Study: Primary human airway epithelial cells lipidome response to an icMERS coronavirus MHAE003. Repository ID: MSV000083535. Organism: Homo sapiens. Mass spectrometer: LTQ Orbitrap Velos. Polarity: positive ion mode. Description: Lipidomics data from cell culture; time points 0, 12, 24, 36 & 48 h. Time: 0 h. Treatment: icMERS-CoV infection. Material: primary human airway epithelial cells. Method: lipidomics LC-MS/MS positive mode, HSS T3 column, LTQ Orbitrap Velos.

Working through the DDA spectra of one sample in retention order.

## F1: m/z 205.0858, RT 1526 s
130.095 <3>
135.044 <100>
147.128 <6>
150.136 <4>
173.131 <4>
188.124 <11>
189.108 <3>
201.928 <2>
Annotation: The ion is C12H13O3+.
Chance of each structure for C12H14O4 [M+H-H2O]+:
Piperonyl isobutyrate, CC(C)C(=O)OCc1ccc2c(c1)OCO2, p=20%
none of these, p=80%
Peak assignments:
135.044 C8H7O2+ (C4H6O lost)

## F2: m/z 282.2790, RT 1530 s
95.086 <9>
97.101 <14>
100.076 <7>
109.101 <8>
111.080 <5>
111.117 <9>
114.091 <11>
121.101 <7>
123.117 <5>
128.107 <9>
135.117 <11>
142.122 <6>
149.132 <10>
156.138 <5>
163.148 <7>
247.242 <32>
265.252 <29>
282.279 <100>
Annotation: [M+H]+ of FA 18:1 amide, C18H35NO; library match, given at the level the spectrum supports. Compound class: fatty acid amide.
Peak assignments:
282.279 C18H36NO+ precursor
265.252 C18H33O+ (NH3 lost)
247.242 C18H31+ (H2O + NH3 lost)
156.138 C9H18NO+
149.132 C11H17+
142.122 C8H16NO+
135.117 C10H15+
128.107 C7H14NO+
123.117 C9H15+
121.101 C9H13+
114.091 C6H12NO+
111.117 C8H15+
111.080 C7H11O+
109.101 C8H13+
100.076 C5H10NO+
97.101 C7H13+
95.086 C7H11+

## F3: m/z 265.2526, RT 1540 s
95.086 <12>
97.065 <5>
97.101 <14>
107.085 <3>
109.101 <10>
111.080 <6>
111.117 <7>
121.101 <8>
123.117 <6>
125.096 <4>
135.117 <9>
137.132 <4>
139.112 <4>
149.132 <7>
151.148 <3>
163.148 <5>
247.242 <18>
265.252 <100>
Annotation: The ion is C18H33O+. Likely class: Fatty Acyls.
Peak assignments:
265.252 C18H33O+ precursor
247.242 C18H31+ (H2O lost)
163.148 C12H19+
151.148 C11H19+
149.132 C11H17+
139.112 C9H15O+
137.132 C10H17+
135.117 C10H15+
125.096 C8H13O+
123.117 C9H15+
121.101 C9H13+
111.117 C8H15+
111.080 C7H11O+
109.101 C8H13+
107.085 C8H11+
97.101 C7H13+
97.065 C6H9O+
95.086 C7H11+

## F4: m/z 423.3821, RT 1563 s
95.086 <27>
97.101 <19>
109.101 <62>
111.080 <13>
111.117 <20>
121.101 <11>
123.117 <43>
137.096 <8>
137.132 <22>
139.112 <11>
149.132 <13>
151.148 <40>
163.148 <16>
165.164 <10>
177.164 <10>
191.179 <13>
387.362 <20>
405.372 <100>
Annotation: The ion is C27H51O3+.
Peak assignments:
405.372 C27H49O2+ (H2O lost)
387.362 C27H47O+ (2 H2O lost)
191.179 C14H23+
177.164 C13H21+
165.164 C12H21+
163.148 C12H19+
151.148 C11H19+
149.132 C11H17+
139.112 C9H15O+
137.132 C10H17+
137.096 C9H13O+
123.117 C9H15+
121.101 C9H13+
111.117 C8H15+
111.080 C7H11O+
109.101 C8H13+
97.101 C7H13+
95.086 C7H11+

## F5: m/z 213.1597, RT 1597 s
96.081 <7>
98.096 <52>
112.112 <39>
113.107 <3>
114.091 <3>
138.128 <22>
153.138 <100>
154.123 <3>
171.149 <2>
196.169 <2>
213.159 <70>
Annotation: C11H21N2O2+; most likely C11H20N2O2 as [M+H]+. No structure assigned.
Peak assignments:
213.159 C11H21N2O2+ precursor
153.138 C9H17N2+ (C2H4O2 lost)
138.128 C9H16N+ (C2H5NO2 lost)
112.112 C7H14N+
98.096 C6H12N+
96.081 C6H10N+

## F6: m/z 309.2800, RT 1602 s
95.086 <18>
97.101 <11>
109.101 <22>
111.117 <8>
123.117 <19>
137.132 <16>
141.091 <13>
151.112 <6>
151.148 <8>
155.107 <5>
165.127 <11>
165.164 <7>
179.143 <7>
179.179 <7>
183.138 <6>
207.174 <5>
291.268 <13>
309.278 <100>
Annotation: The ion is C20H37O2+.
Peak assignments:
309.278 C20H37O2+ precursor
291.268 C20H35O+ (H2O lost)
207.174 C14H23O+
183.138 C11H19O2+
179.179 C13H23+
179.143 C12H19O+
165.164 C12H21+
165.127 C11H17O+
155.107 C9H15O2+
151.148 C11H19+
151.112 C10H15O+
141.091 C8H13O2+
137.132 C10H17+
123.117 C9H15+
111.117 C8H15+
109.101 C8H13+
97.101 C7H13+
95.086 C7H11+

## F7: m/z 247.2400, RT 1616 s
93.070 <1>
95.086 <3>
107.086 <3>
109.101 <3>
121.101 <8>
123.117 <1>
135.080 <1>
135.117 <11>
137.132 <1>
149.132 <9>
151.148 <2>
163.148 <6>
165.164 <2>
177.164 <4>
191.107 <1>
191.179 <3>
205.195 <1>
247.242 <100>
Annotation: The ion is C18H31+.
Peak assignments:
247.242 C18H31+ precursor
205.195 C15H25+ (C3H6 lost)
191.179 C14H23+ (C4H8 lost)
177.164 C13H21+ (C5H10 lost)
165.164 C12H21+ (C6H10 lost)
163.148 C12H19+ (C6H12 lost)
151.148 C11H19+ (C7H12 lost)
149.132 C11H17+ (C7H14 lost)
137.132 C10H17+
135.117 C10H15+
123.117 C9H15+
121.101 C9H13+
109.101 C8H13+
107.086 C8H11+
95.086 C7H11+
93.070 C7H9+

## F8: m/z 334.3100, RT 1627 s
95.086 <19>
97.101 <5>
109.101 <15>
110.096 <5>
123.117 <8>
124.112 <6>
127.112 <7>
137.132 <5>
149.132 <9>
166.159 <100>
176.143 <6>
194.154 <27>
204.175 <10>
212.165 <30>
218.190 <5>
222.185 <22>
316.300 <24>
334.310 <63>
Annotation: The ion is C22H40NO+.
Peak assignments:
334.310 C22H40NO+ precursor
316.300 C22H38N+ (H2O lost)
222.185 C14H24NO+
218.190 C15H24N+
204.175 C14H22N+
194.154 C12H20NO+
176.143 C12H18N+
166.159 C11H20N+
149.132 C11H17+
137.132 C10H17+
127.112 C8H15O+
124.112 C8H14N+
123.117 C9H15+
110.096 C7H12N+
109.101 C8H13+
97.101 C7H13+
95.086 C7H11+

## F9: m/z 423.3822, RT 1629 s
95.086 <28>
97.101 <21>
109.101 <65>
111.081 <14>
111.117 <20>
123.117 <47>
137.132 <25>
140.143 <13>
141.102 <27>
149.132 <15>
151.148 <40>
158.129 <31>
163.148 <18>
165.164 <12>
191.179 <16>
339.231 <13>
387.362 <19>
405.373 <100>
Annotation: The ion is C27H51O3+.
Peak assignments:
405.373 C27H49O2+ (H2O lost)
387.362 C27H47O+ (2 H2O lost)
191.179 C14H23+
165.164 C12H21+
163.148 C12H19+
151.148 C11H19+
149.132 C11H17+
137.132 C10H17+
123.117 C9H15+
111.117 C8H15+
111.081 C7H11O+
109.101 C8H13+
97.101 C7H13+
95.086 C7H11+

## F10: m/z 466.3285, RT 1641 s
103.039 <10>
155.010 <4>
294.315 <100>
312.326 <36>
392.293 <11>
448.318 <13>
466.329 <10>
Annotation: C23H49NO6P+; most likely C23H48NO6P as [M+H]+. No structure assigned. Likely class: Glycerophospholipids.
Peak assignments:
466.329 C23H49NO6P+ precursor
448.318 C23H47NO5P+ (H2O lost)
392.293 C20H43NO4P+ (C3H6O2 lost)
312.326 C20H42NO+
294.315 C20H40N+
103.039 C4H7O3+

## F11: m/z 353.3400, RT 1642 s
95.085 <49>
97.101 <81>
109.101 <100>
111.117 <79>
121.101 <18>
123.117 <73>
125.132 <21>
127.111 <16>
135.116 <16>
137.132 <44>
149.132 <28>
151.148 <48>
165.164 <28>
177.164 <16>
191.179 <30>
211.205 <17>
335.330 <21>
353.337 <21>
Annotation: C23H45O2+; most likely C23H44O2 as [M+H]+. No structure assigned.
Peak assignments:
335.330 C23H43O+ (H2O lost)
211.205 C14H27O+
191.179 C14H23+
177.164 C13H21+
165.164 C12H21+
151.148 C11H19+
149.132 C11H17+
137.132 C10H17+
135.116 C10H15+
127.111 C8H15O+
125.132 C9H17+
123.117 C9H15+
121.101 C9H13+
111.117 C8H15+
109.101 C8H13+
97.101 C7H13+
95.085 C7H11+

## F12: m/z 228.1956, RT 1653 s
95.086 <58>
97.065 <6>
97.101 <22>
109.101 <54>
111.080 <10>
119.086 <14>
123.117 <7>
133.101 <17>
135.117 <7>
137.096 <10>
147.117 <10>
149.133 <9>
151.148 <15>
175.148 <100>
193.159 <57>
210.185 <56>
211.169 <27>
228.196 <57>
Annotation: The ion is C13H26NO2+. Likely class: Fatty Acyls.
Peak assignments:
228.196 C13H26NO2+ precursor
211.169 C13H23O2+ (NH3 lost)
210.185 C13H24NO+ (H2O lost)
193.159 C13H21O+ (H2O + NH3 lost)
175.148 C13H19+ (2 H2O + NH3 lost)
151.148 C11H19+ (C2H7NO2 lost)
149.133 C11H17+ (C2H9NO2 lost)
147.117 C11H15+ (C2H11NO2 lost)
135.117 C10H15+ (C3H11NO2 lost)
133.101 C10H13+ (C3H13NO2 lost)
123.117 C9H15+
119.086 C9H11+
111.080 C7H11O+
109.101 C8H13+
97.101 C7H13+
97.065 C6H9O+
95.086 C7H11+

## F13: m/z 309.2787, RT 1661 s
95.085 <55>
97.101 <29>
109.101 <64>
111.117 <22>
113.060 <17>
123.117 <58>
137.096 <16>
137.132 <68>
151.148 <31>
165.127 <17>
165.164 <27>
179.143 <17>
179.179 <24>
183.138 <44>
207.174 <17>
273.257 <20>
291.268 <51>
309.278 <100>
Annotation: The ion is C20H37O2+.
Peak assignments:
309.278 C20H37O2+ precursor
291.268 C20H35O+ (H2O lost)
273.257 C20H33+ (2 H2O lost)
207.174 C14H23O+
183.138 C11H19O2+
179.179 C13H23+
179.143 C12H19O+
165.164 C12H21+
165.127 C11H17O+
151.148 C11H19+
137.132 C10H17+
137.096 C9H13O+
123.117 C9H15+
113.060 C6H9O2+
111.117 C8H15+
109.101 C8H13+
97.101 C7H13+
95.085 C7H11+

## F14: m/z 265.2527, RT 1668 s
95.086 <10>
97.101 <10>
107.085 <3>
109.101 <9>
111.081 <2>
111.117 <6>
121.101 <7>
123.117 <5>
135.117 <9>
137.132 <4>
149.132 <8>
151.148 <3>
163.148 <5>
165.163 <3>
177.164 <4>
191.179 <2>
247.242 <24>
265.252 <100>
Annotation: The ion is C18H33O+. Likely class: Fatty Acyls.
Peak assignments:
265.252 C18H33O+ precursor
247.242 C18H31+ (H2O lost)
191.179 C14H23+ (C4H10O lost)
177.164 C13H21+ (C5H12O lost)
165.163 C12H21+
163.148 C12H19+
151.148 C11H19+
149.132 C11H17+
137.132 C10H17+
135.117 C10H15+
123.117 C9H15+
121.101 C9H13+
111.117 C8H15+
111.081 C7H11O+
109.101 C8H13+
107.085 C8H11+
97.101 C7H13+
95.086 C7H11+

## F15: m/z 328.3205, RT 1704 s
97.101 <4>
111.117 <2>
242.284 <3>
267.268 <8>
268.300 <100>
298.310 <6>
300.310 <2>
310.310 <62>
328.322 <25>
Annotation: C20H42NO2+; most likely C20H41NO2 as [M+H]+. No structure assigned.
Chance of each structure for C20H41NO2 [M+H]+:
N-[(2S,3R)-3-hydroxyoctadecan-2-yl]acetamide, CCCCCCCCCCCCCCCC(O)C(C)NC(C)=O, p=10%
N-(18-hydroxyoctadecyl)acetamide, CC(=O)NCCCCCCCCCCCCCCCCCCO, p=7%
NAE 18:0, CCCCCCCCCCCCCCCCCC(=O)NCCO, p=4%
none of these, p=79%
Peak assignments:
328.322 C20H42NO2+ precursor
310.310 C20H40NO+ (H2O lost)
298.310 C19H40NO+ (CH2O lost)
268.300 C18H38N+ (C2H4O2 lost)
267.268 C18H35O+ (C2H7NO lost)
97.101 C7H13+

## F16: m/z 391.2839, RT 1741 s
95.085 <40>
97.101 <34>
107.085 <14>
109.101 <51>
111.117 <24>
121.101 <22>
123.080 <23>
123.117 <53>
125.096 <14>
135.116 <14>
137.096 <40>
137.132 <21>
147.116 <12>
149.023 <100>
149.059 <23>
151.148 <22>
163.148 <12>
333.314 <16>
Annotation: C24H39O4+; most likely C24H38O4 as [M+H]+. No structure assigned.
Peak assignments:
163.148 C12H19+
151.148 C11H19+
149.059 C9H9O2+
149.023 C8H5O3+
147.116 C11H15+
137.132 C10H17+
137.096 C9H13O+
135.116 C10H15+
125.096 C8H13O+
123.117 C9H15+
123.080 C8H11O+
121.101 C9H13+
111.117 C8H15+
109.101 C8H13+
107.085 C8H11+
97.101 C7H13+
95.085 C7H11+

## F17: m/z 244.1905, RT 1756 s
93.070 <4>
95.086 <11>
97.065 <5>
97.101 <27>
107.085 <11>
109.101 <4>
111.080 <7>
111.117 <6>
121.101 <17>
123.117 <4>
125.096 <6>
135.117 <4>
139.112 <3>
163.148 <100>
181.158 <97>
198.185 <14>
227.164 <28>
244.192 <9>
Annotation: The ion is C13H26NO3+.
Peak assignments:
244.192 C13H26NO3+ precursor
227.164 C13H23O3+ (NH3 lost)
198.185 C12H24NO+ (CH2O2 lost)
181.158 C12H21O+ (CH5NO2 lost)
163.148 C12H19+ (CH7NO3 lost)
125.096 C8H13O+
123.117 C9H15+
121.101 C9H13+
111.117 C8H15+
111.080 C7H11O+
107.085 C8H11+
97.101 C7H13+
97.065 C6H9O+
95.086 C7H11+

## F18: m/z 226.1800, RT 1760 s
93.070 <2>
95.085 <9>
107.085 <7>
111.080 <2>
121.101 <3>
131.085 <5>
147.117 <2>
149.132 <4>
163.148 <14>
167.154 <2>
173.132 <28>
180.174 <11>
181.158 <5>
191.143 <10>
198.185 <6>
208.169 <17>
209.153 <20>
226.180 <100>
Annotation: The ion is C13H24NO2+.
Peak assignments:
226.180 C13H24NO2+ precursor
209.153 C13H21O2+ (NH3 lost)
208.169 C13H22NO+ (H2O lost)
198.185 C12H24NO+ (CO lost)
191.143 C13H19O+ (H2O + NH3 lost)
181.158 C12H21O+ (CH3NO lost)
180.174 C12H22N+ (CH2O2 lost)
173.132 C13H17+ (2 H2O + NH3 lost)
163.148 C12H19+ (CH5NO2 lost)
149.132 C11H17+ (C2H7NO2 lost)
147.117 C11H15+ (C2H9NO2 lost)
131.085 C10H11+ (C3H13NO2 lost)
121.101 C9H13+
111.080 C7H11O+
107.085 C8H11+
95.085 C7H11+
93.070 C7H9+

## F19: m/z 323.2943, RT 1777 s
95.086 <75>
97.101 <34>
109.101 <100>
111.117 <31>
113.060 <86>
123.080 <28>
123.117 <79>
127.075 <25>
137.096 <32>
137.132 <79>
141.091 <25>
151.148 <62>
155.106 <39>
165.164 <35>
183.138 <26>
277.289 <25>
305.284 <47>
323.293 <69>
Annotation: C21H39O2+; most likely C21H38O2 as [M+H]+. No structure assigned.
Chance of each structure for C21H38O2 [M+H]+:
3-Hexadecyl-5-methylfuran-2(5H)-one, CCCCCCCCCCCCCCCCC1=CC(C)OC1=O, p=16%
none of these, p=84%
Peak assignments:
323.293 C21H39O2+ precursor
305.284 C21H37O+ (H2O lost)
277.289 C20H37+ (CH2O2 lost)
183.138 C11H19O2+
165.164 C12H21+
155.106 C9H15O2+
151.148 C11H19+
141.091 C8H13O2+
137.132 C10H17+
137.096 C9H13O+
127.075 C7H11O2+
123.117 C9H15+
123.080 C8H11O+
113.060 C6H9O2+
111.117 C8H15+
109.101 C8H13+
97.101 C7H13+
95.086 C7H11+

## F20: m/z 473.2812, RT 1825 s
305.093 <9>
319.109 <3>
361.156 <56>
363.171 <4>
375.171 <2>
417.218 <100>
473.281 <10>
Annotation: C28H42O4P+; most likely C28H41O4P as [M+H]+. No structure assigned. Likely class: Organic phosphoric acids and derivatives.
Chance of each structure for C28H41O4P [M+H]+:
CC(C)(C)c1cc2c(c(C(C)(C)C)c1)OP(=O)(O)Oc1c-2cc(C(C)(C)C)cc1C(C)(C)C, p=49%
CCCc1cc2c(c(C(C)(C)C)c1)OP(=O)(O)Oc1c(cc(CCC)cc1C(C)(C)C)CC2, p=3%
none of these, p=48%
Peak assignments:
473.281 C28H42O4P+ precursor
417.218 C24H34O4P+ (C4H8 lost)
363.171 C20H28O4P+
361.156 C20H26O4P+
305.093 C16H18O4P+
